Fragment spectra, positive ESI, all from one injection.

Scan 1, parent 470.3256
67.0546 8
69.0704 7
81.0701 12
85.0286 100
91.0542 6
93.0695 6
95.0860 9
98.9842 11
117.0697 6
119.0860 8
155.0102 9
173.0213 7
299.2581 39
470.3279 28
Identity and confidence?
Ion formula C29H44NO4+; adduct and structure open. Observed at 383 s.

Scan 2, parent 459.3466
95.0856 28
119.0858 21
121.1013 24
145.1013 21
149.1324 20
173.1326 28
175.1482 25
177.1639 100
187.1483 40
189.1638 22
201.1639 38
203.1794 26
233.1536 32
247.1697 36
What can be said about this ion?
C29H47O4+; most likely C29H46O4 as [M+H]+. No structure assigned. Observed at 388 s.

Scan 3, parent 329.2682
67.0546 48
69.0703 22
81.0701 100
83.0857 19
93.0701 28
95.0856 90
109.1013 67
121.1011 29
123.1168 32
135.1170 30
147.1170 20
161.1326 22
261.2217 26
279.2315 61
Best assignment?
C19H37O4+; most likely C19H36O4 as [M+H]+. No structure assigned. Observed at 372 s.

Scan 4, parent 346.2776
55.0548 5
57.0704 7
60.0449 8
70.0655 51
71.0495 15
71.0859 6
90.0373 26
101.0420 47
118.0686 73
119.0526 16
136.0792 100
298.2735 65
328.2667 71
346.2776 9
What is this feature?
C19H40NO2S+; most likely C19H39NO2S as [M+H]+. No structure assigned. Observed at 424 s.

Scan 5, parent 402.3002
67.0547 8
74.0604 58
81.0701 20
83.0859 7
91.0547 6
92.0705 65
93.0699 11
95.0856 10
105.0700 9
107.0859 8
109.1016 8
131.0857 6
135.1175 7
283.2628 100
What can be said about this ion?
Ion formula C25H40NO3+; adduct and structure open. Observed at 398 s.

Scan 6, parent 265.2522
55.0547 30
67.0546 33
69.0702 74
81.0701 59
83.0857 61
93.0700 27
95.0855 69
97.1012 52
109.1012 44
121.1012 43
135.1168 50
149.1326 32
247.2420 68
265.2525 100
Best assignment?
Lipid FA 18:1 (C18H34O2, [M+H-H2O]+), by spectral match. Observed at 414 s.

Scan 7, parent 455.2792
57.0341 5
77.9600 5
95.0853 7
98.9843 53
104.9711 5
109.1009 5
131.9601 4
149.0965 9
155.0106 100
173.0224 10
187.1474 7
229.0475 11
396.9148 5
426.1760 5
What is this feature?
C21H44O8P+; most likely C21H43O8P as [M+H]+. No structure assigned. Class: Glycerophospholipids. Observed at 405 s.

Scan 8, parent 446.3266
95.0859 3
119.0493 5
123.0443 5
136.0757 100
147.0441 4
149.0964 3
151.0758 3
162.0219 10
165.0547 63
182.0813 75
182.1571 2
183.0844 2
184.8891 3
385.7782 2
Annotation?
Ion formula C27H44NO4+; adduct and structure open. Observed at 452 s.

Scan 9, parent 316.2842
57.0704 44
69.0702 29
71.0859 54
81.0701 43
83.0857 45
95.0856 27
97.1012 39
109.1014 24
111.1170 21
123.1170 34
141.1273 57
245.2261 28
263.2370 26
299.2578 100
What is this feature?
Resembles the [M+NH4]+ spectrum of Neodihydroprotolichesterinic acid (CC1C(=O)OC(CCCCCCCCCC(C)(C)C)C1C(=O)O, m/z 344.2795); the precursor differs by -CO. Likely C18H34O3, observed as [M+NH4]+. The formula is firmer than the structure. Observed at 428 s.

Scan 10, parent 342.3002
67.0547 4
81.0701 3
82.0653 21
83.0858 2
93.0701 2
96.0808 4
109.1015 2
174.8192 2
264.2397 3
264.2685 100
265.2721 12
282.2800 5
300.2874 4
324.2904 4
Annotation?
Lipid Cer 20:1;O2 (C20H39NO3, [M+H]+); chains and positions are not fixed. Observed at 374 s.

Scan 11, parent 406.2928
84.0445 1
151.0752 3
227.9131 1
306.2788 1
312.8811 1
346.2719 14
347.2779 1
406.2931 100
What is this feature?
C22H41NNaO4+; most likely C22H41NO4 as [M+Na]+. No structure assigned. Another ion of the same compound would help confirm this. Observed at 443 s.

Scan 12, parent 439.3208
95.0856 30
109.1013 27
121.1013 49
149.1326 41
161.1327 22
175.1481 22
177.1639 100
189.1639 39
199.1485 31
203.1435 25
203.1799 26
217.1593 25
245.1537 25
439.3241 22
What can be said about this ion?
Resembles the [M+H-H2O]+ spectrum of 3-Hydroxy-11-ursen-28,13-olide (CC1CCC23CCC4(C)C5(C)CCC6C(C)(C)C(O)CCC6(C)C5C=CC4(OC2=O)C3C1C, m/z 437.3414); the precursor differs by +O -CH2. That gives C29H43O3+. Treat the relationship as a lead only. Observed at 418 s.

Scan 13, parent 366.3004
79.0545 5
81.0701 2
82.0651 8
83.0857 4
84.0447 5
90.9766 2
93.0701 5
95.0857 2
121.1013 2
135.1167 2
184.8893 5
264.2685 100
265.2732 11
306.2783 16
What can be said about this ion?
Ion formula C22H40NO3+; adduct and structure open. Observed at 443 s.

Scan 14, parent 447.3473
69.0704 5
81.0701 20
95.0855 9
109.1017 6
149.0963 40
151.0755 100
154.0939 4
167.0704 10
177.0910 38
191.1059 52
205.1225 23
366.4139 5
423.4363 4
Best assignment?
Ion formula C28H47O4+; adduct and structure open. Observed at 404 s.

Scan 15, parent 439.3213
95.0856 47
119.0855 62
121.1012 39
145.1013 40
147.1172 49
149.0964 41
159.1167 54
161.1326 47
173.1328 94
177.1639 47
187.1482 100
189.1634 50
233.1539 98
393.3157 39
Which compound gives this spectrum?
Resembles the [M+H-H2O]+ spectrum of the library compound (CC(=CCCC(C)C1CCC2(C)C3=CCC4C(C)(C)C(=O)CCC4(C)C3CCC12C)C(=O)O, m/z 437.3414); the precursor differs by +O -CH2. Ion formula C29H43O3+. The formula is firmer than the structure. Observed at 372 s.

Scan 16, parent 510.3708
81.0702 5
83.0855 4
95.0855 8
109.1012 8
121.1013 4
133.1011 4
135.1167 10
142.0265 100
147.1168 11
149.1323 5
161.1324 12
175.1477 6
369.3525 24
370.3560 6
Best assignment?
Level 2: C29H52NO4P | [M+H]+ | CC(C)CCCC(C)C1CCC2C3CC=C4CC(OP(=O)(O)OCCN)CCC4(C)C3CCC12C. Observed at 447 s.

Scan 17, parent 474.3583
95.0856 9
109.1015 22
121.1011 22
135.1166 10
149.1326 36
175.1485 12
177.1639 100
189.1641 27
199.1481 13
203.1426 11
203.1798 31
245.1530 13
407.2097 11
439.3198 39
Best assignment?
C29H48NO4+; most likely C29H44O4 as [M+NH4]+. No structure assigned. Observed at 420 s.
Candidates for C29H44O4 [M+NH4]+, with the chance of each: CC(C)=CCCC1=C2C(CC3(C)C2CC(O)C2C4(C)CCC(O)C(C)C4CCC23C)OC1=O, p=18%; CC12CCC(C(=O)O)CC1C1=CC(=O)C3C4(C)CCC(O)C(C)(C)C4CCC3(C)C1(C)CC2, p=5%; something else, p=77%

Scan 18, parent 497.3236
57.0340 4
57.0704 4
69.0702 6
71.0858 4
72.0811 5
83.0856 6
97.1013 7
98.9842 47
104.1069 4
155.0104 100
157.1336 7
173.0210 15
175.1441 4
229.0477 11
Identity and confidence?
Lipid LPG O-18:1 (C24H49O8P, [M+H]+); chains and positions are not fixed. Observed at 447 s.

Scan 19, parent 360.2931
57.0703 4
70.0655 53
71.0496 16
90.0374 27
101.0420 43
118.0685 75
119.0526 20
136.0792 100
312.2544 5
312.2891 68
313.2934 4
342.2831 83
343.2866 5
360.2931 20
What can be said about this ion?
C20H42NO2S+; most likely C20H41NO2S as [M+H]+. No structure assigned. Observed at 439 s.

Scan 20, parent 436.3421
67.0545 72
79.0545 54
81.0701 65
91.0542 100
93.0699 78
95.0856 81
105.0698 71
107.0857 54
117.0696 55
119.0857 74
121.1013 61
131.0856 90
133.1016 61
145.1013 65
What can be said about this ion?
Ion formula C26H46NO4+; adduct and structure open. Observed at 435 s.

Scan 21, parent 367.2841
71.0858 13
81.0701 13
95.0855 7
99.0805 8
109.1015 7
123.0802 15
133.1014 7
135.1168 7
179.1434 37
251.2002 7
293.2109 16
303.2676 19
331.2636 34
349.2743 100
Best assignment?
C22H39O4+; most likely C22H38O4 as [M+H]+. No structure assigned. Observed at 380 s.

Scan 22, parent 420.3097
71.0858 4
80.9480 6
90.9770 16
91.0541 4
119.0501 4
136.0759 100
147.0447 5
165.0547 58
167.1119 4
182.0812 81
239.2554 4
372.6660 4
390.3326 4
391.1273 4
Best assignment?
C25H41NO4, seen as [M+H]+. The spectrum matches Tyr-C16:0, CCCCCCCCCCCCCCCC(=O)NC(Cc1ccc(O)cc1)C(=O)O (MSI level 2). Chain, branch and double-bond positions are not determined. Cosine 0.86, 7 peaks. Observed at 438 s.

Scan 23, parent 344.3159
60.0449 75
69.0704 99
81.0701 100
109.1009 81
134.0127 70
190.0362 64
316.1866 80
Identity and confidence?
Ion formula C20H42NO3+; adduct and structure open. Observed at 427 s.

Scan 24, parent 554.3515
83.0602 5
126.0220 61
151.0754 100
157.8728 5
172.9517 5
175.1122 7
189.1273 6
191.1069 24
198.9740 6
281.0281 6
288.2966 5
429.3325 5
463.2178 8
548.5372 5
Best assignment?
C30H52NO6S+; most likely C30H51NO6S as [M+H]+. No structure assigned. Class: Prenol lipids. Observed at 402 s.
Candidates for C30H51NO6S [M+H]+, with the chance of each: Cc1c(O)cc2c(c1C)OC(C)(CCCC(C)CCCC(C)CCCC(C)C(=O)NCCS(=O)(=O)O)CC2 (in silico), p=21%; something else, p=79%

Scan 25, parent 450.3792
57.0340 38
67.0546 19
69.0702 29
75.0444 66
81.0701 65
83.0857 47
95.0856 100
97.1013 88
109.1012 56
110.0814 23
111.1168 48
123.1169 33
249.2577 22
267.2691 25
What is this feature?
C24H52NO6+; most likely C24H48O6 as [M+NH4]+. No structure assigned. Observed at 419 s.

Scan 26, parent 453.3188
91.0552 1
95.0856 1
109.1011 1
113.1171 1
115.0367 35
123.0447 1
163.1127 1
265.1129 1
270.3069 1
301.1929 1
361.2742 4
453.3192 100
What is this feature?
C24H46NaO6+; most likely C24H46O6 as [M+Na]+. No structure assigned. Observed at 392 s.

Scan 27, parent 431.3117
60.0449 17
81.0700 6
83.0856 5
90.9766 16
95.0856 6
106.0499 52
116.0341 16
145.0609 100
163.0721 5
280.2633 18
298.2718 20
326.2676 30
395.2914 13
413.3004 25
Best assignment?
C22H43N2O6+; most likely C22H42N2O6 as [M+H]+. No structure assigned. Observed at 375 s.
Candidates for C22H42N2O6 [M+H]+, with the chance of each: N-3-hydroxy-13-methyl-hexadecanoyl glycyl-serine, CC(C)CCCCCCCCCCCC(O)CC(=O)NCC(=O)NC(CO)C(=O)O, p=30%; CCCCCCCCCCCCCCC(O)CC(=O)NCC(=O)NC(CO)C(=O)O (in silico), p=3%; CCCC(C)CCCCCCCCCC(O)CC(=O)NCC(=O)NC(CO)C(=O)O, p=3%; something else, p=64%

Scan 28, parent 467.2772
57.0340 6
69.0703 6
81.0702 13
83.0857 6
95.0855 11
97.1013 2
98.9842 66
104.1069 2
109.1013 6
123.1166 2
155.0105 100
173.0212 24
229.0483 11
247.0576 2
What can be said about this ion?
Ion formula C22H44O8P+; adduct and structure open. Class: Glycerophospholipids. Observed at 367 s.

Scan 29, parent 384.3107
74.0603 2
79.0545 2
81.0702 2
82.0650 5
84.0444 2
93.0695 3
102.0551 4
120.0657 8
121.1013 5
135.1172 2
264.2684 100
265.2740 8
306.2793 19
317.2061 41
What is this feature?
Ion formula C22H42NO4+; adduct and structure open. Observed at 443 s.

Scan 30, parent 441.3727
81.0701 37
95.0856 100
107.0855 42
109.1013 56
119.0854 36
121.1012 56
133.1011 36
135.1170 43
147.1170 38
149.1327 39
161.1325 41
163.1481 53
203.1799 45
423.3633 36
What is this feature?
C30H48O2, seen as [M+H]+. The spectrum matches Soyaspongenol C, CC1(C)C=CC2(C)CCC3(C)C(=CCC4C5(C)CCC(O)C(C)(CO)C5CCC43C)C2C1 (MSI level 2). Observed at 421 s.
